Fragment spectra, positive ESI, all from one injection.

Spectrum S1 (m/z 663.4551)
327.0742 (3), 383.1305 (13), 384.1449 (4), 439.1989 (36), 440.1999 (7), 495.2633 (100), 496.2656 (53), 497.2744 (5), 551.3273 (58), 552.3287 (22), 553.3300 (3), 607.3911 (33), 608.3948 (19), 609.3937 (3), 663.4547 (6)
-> Assigned ions: 607.3911 C38H56O4P+, 551.3273 C34H48O4P+. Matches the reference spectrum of Tris(2,4-di-tert-butylphenyl)phosphate. Formula C42H63O4P, ion [M+H]+, structure CC(C)(C)c1ccc(OP(=O)(Oc2ccc(C(C)(C)C)cc2C(C)(C)C)Oc2ccc(C(C)(C)C)cc2C(C)(C)C)c(C(C)(C)C)c1. Retention time: 506 s.

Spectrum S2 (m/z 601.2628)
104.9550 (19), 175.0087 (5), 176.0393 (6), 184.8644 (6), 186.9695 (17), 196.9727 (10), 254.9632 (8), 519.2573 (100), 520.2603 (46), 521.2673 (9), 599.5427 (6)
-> Assigned ions: 519.2573 C25H34ClF2N8+, 104.9550 ClF2O2+. C29H36ClF2N8O2+ fits the precursor and fragments; [M+H]+ of C29H35ClF2N8O2. Structure not assigned. Retention time: 539 s.

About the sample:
Sample origin: Paenibacillus
Instrument: impact HD
Preparation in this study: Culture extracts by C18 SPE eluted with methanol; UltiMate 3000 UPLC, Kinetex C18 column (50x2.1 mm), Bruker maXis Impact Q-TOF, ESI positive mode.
Treatment: coffee extract
Time: 96 h
Medium: BHI
Material: bacterial culture extract
Project: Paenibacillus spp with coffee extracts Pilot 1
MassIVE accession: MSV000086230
